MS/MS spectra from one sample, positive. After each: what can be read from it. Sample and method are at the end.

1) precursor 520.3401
216.0047 28; 184.0736 999 C5H15NO4P+; 125.0004 20; 104.1074 63 C5H14NO+; 86.0970 52 C5H12N+
-> Lipid: LPC 18:2 (C26H50NO7P, [M+H]+). The chain is known only by its carbons and double bonds. RT = 2.6 min

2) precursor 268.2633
268.2636 999 C17H34NO+ (precursor); 250.2521 8; 238.2527 9; 217.8801 7; 211.2059 15 C14H27O+ (C3H7N lost); 98.9847 15; 95.0860 13 C7H11+; 81.0703 7 C6H9+; 71.0862 12 C5H11+; 57.0706 12 C4H9+
-> Ion formula C17H34NO+; adduct and structure open. RT = 2.2 min

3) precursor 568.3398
215.9571 43; 184.0736 999 C5H15NO4P+; 125.0000 25; 104.1076 52 C5H14NO+; 86.0970 69 C5H12N+
-> [M+H]+ of LPC 22:6, C30H50NO7P (rule-based lipid annotation). The chain is known only by its carbons and double bonds. RT = 2.3 min

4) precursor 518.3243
518.3250 31 C26H49NO7P+ (precursor); 500.3155 21; 215.2341 28; 184.0736 999 C5H15NO4P+; 125.0002 22; 104.1075 182 C5H14NO+; 86.0971 62 C5H12N+
-> Fragments are those of a lysophosphatidylcholine. Mass fits LPC 18:3, C26H48NO7P, as [M+H]+. RT = 2.1 min

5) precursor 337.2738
337.2744 999 C21H37O3+ (precursor); 109.1017 275 C8H13+; 95.0861 560 C7H11+; 93.0704 176 C7H9+; 83.0862 268 C6H11+; 81.0706 611 C6H9+; 69.0706 411 C5H9+; 67.0550 434 C5H7+; 57.0343 217 C3H5O+; 55.0550 223 C4H7+
-> Ion formula C21H37O3+; adduct and structure open. RT = 2.7 min

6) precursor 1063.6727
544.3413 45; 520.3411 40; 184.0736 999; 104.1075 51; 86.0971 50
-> Unassigned. RT = 2.4 min

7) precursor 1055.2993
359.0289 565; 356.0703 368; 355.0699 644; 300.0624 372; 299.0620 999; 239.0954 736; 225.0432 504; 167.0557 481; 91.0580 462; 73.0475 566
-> No annotation. RT = 2.9 min

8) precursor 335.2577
335.2582 999 C21H35O3+ (precursor); 315.1251 332; 295.1185 425; 121.1015 265 C9H13+; 109.1016 330 C8H13+; 95.0861 637 C7H11+; 93.0705 403 C7H9+; 81.0705 721 C6H9+; 79.0549 262 C6H7+; 67.0550 605 C5H7+
-> Ion formula C21H35O3+; adduct and structure open. RT = 2.0 min

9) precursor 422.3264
422.3267 933 C25H44NO4+ (precursor); 144.1021 69 C7H14NO2+; 123.1170 87 C9H15+; 109.1016 187 C8H13+; 95.0861 233 C7H11+; 85.0290 999 C4H5O2+; 81.0706 230 C6H9+; 69.0704 36; 67.0549 149 C5H7+; 60.0815 240 C3H10N+
-> Fragments are those of a acylcarnitine. Mass fits CAR 18:3, C25H43NO4, as [M+H]+. RT = 2.1 min

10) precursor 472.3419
472.3424 999 C29H46NO4+ (precursor); 119.0860 108 C9H11+; 95.0861 151 C7H11+; 93.0704 191 C7H9+; 91.0548 122 C7H7+; 85.0290 798 C4H5O2+; 81.0705 191 C6H9+; 79.0549 141 C6H7+; 67.0550 195 C5H7+; 60.0815 325 C3H10N+
-> Ion formula C29H46NO4+; adduct and structure open. Likely class: Fatty Acyls. RT = 2.2 min

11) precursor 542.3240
184.0736 999 C5H15NO4P+; 125.0001 27; 104.1075 65 C5H14NO+; 86.0971 67 C5H12N+
-> Lipid: LPC 20:5 (C28H48NO7P, [M+H]+). RT = 2.0 min

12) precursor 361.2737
361.2731 572 C23H37O3+ (precursor); 133.1015 492 C10H13+; 119.0859 825 C9H11+; 105.0704 531 C8H9+; 95.0861 947 C7H11+; 93.0705 847 C7H9+; 91.0548 710 C7H7+; 81.0705 861 C6H9+; 79.0549 821 C6H7+; 67.0550 999 C5H7+
-> Best formula C23H36O3 as [M+H]+; not identified further. RT = 2.5 min

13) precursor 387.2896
387.2908 241 C25H39O3+ (precursor); 331.1310 132; 119.0860 156 C9H11+; 105.0704 999 C8H9+; 95.0861 175 C7H11+; 93.0704 258 C7H9+; 91.0548 201 C7H7+; 81.0705 242 C6H9+; 79.0549 227 C6H7+; 67.0549 269 C5H7+
-> Ion formula C25H39O3+; adduct and structure open. RT = 2.9 min

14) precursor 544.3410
544.3382 40 C28H51NO7P+ (precursor); 526.3316 24; 216.1993 40; 184.0737 999 C5H15NO4P+; 124.9999 20; 104.1075 204 C5H14NO+; 86.0971 83 C5H12N+
-> [M+H]+ of LPC 20:4, C28H50NO7P (rule-based lipid annotation). RT = 2.9 min

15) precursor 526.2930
467.2756 255; 385.2745 999 C25H37O3+; 337.2747 324 C21H37O3+; 107.0862 129 C8H11+; 93.0705 214 C7H9+; 91.0548 154 C7H7+; 86.0971 275; 81.0705 162 C6H9+; 79.0549 173 C6H7+; 67.0551 176 C5H7+
-> Fragments are those of a lysophosphatidylethanolamine. Mass fits LPE 22:6, C27H44NO7P, as [M+H]+. RT = 2.4 min

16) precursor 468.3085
468.3088 61 C22H47NO7P+ (precursor); 450.2981 35; 285.2420 21; 184.0736 999 C5H15NO4P+; 104.1075 305 C5H14NO+; 86.0970 62 C5H12N+; 60.0816 21
-> LPC 14:0, C22H46NO7P, [M+H]+; lysophosphatidylcholine by its class-specific fragments. RT = 2.3 min

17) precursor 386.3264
386.3269 615 C22H44NO4+ (precursor); 327.2536 105 C19H35O4+ (C3H9N lost); 105.0704 192 C8H9+; 93.0705 119 C7H9+; 91.0549 113 C7H7+; 85.0290 999 C4H5O2+; 81.0705 120 C6H9+; 79.0549 131 C6H7+; 67.0550 164 C5H7+; 60.0816 122 C3H10N+
-> acylcarnitine; CAR 15:0; C22H43NO4; [M+H]+. Branching and the place of the chain on the backbone are not determined. RT = 2.5 min

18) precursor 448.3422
448.3427 999 C27H46NO4+ (precursor); 121.1016 112 C9H13+; 109.1017 78 C8H13+; 107.0861 87 C8H11+; 95.0861 180 C7H11+; 93.0705 131 C7H9+; 85.0291 966 C4H5O2+; 81.0706 173 C6H9+; 67.0550 155 C5H7+; 60.0815 261 C3H10N+
-> C27H45NO4, seen as [M+H]+: CAR 20:4. RT = 2.3 min

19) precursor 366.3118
366.3121 999 C21H40N3O2+ (precursor); 348.3012 200 C21H38N3O+ (H2O lost); 308.2749 9; 126.0665 41 C5H8N3O+; 126.0530 8; 114.0666 140 C4H8N3O+
-> Best ion formula, uncertain: C21H40N3O2+. RT = 2.8 min

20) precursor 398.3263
398.3267 628 C23H44NO4+ (precursor); 339.2534 61 C20H35O4+ (C3H9N lost); 237.2216 31; 144.1022 39; 85.0290 999 C4H5O2+; 60.0815 135 C3H10N+; 57.0705 20
-> Ion formula C23H44NO4+; adduct and structure open. RT = 2.2 min

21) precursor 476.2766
417.2403 90 C21H38O6P+ (C2H5NO lost); 335.2585 999 C21H35O3+; 216.2134 172; 163.0157 67 C5H8O4P+; 121.1015 67 C9H13+; 95.0861 149 C7H11+; 93.0704 67 C7H9+; 86.0971 215; 81.0705 141 C6H9+; 67.0549 107 C5H7+
-> [M+H]+ of LPE 18:3, C23H42NO7P (rule-based lipid annotation). RT = 2.2 min

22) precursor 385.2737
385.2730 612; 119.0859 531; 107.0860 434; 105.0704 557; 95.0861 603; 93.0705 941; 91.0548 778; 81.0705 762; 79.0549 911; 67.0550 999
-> No confident match or formula. RT = 2.2 min

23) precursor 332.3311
332.3315 999 C23H42N+ (precursor); 312.1071 5; 240.2688 221 C16H34N+ (C7H8 lost); 91.0548 254 C7H7+; 60.9196 6; 58.0659 82 C3H8N+
-> [M]+ of C23H42N: Benzyl-dimethyl-tetradecylammonium, CCCCCCCCCCCCCC[N+](C)(C)Cc1ccccc1, or an isomer much like it. Likely class: Benzene and substituted derivatives. RT = 2.4 min.
Structure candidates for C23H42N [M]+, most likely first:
- Benzyl-dimethyl-tetradecylammonium, CCCCCCCCCCCCCC[N+](C)(C)Cc1ccccc1: 0.97
- other: 0.03

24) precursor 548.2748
530.3239 49; 505.2329 433 C25H39NaO7P+ (C2H5N lost); 407.2562 361; 385.2744 273; 184.0736 999; 164.0085 338 C2H8NNaO4P+; 145.9982 52 C2H6NNaO3P+; 120.9664 387; 104.1075 537 C5H14NO+; 86.0971 97 C5H12N+
-> Ion formula C27H44NNaO7P+; adduct and structure open. Likely class: Glycerophospholipids. RT = 2.4 min

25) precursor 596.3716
215.1929 43; 184.0736 999 C5H15NO4P+; 125.0002 27; 104.1075 197 C5H14NO+; 86.0970 72 C5H12N+
-> lysophosphatidylcholine; LPC 24:6; C32H54NO7P; [M+H]+. Double-bond position and branching are not determined. RT = 2.9 min

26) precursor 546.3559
184.0737 999 C5H15NO4P+; 125.0002 24; 104.1075 98 C5H14NO+; 86.0971 66 C5H12N+; 60.0817 21
-> LPC 20:3, C28H52NO7P, [M+H]+; lysophosphatidylcholine by its class-specific fragments. RT = 2.8 min

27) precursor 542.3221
542.3223 123 C26H50NNaO7P+ (precursor); 483.2490 514 C23H41NaO7P+ (C3H9N lost); 359.2553 67; 337.2740 398; 184.0737 218; 146.9820 999 C2H5NaO4P+; 104.1076 40 C5H14NO+; 95.0861 52 C7H11+; 86.0971 288 C5H12N+; 81.0704 50 C6H9+
-> Likely formula C26H50NO7P ([M+Na]+, ion C26H50NNaO7P+). Likely class: Glycerophospholipids. RT = 2.4 min

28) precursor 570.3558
215.1972 24; 215.1714 23; 184.0736 999 C5H15NO4P+; 125.0001 23; 104.1075 71 C5H14NO+; 86.0971 64 C5H12N+
-> lysophosphatidylcholine; LPC 22:5; C30H52NO7P; [M+H]+. RT = 2.7 min

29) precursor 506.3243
506.3195 135; 488.3155 22; 184.0736 999 C5H15NO4P+; 125.0001 25; 104.1074 257 C5H14NO+; 86.0970 74 C5H12N+
-> Fragments are those of a lysophosphatidylcholine. Mass fits LPC 17:2, C25H48NO7P, as [M+H]+. RT = 2.3 min

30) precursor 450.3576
450.3588 975 C27H48NO4+ (precursor); 215.7911 102; 144.1023 71 C7H14NO2+; 123.1173 95 C9H15+; 109.1016 192 C8H13+; 95.0861 269 C7H11+; 85.0290 999 C4H5O2+; 81.0706 248 C6H9+; 67.0549 148 C5H7+; 60.0815 254 C3H10N+
-> Lipid: CAR 20:3 (C27H47NO4, [M+H]+). RT = 2.6 min

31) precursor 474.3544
474.3571 282 C24H48N3O6+ (precursor); 456.3441 134 C24H46N3O5+ (H2O lost); 188.1032 345 C7H14N3O3+; 149.0923 420 C5H13N2O3+; 132.0658 171 C5H10NO3+; 131.0818 999 C5H11N2O2+; 114.0554 122 C5H8NO2+; 86.0606 149 C4H8NO+; 85.0291 179 C4H5O2+; 68.0502 122 C4H6N+
-> Likely formula C24H47N3O6 ([M+H]+, ion C24H48N3O6+). Likely class: Carboxylic acids and derivatives. RT = 2.6 min

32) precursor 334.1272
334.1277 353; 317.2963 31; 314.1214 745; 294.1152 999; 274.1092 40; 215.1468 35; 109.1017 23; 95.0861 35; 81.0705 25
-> No confident match or formula. RT = 2.8 min

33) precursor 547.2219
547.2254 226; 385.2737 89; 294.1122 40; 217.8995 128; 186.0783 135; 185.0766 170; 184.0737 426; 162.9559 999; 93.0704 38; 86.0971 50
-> Unassigned. RT = 2.2 min

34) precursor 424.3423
424.3425 598 C25H46NO4+ (precursor); 216.9046 53; 144.1022 45 C7H14NO2+; 97.1017 43 C7H13+; 85.0290 999 C4H5O2+; 83.0862 58 C6H11+; 81.0705 27; 69.0706 87 C5H9+; 60.0815 167 C3H10N+; 55.0550 35
-> Ion formula C25H46NO4+; adduct and structure open. Likely class: Fatty Acyls. RT = 2.6 min

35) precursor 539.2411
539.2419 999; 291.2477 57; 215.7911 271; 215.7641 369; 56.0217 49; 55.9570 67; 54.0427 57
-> Unknown. RT = 2.8 min

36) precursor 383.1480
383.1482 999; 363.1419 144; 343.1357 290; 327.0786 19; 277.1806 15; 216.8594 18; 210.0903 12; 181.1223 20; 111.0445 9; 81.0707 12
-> Not annotated. RT = 2.5 min

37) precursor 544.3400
544.3406 21 C28H51NO7P+ (precursor); 215.2631 29; 184.0737 999 C5H15NO4P+; 104.1075 91 C5H14NO+; 86.0971 55 C5H12N+
-> Lipid: LPC 20:4 (C28H50NO7P, [M+H]+). RT = 2.4 min

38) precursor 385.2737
385.2742 631 C25H37O3+ (precursor); 131.0858 416 C10H11+; 119.0858 484 C9H11+; 105.0704 516 C8H9+; 95.0861 536 C7H11+; 93.0704 911 C7H9+; 91.0548 792 C7H7+; 81.0705 678 C6H9+; 79.0549 836 C6H7+; 67.0549 999 C5H7+
-> Ion formula C25H37O3+; adduct and structure open. RT = 2.4 min

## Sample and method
Source: Danio rerio
Instrument: Thermo Q Exactive HF-X Orbitrap
Study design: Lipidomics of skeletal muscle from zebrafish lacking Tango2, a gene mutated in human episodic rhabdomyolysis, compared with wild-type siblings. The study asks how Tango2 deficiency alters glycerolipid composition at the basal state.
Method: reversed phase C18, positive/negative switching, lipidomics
Genotype: wild type
Time: 4 weeks
Material: muscle
Sample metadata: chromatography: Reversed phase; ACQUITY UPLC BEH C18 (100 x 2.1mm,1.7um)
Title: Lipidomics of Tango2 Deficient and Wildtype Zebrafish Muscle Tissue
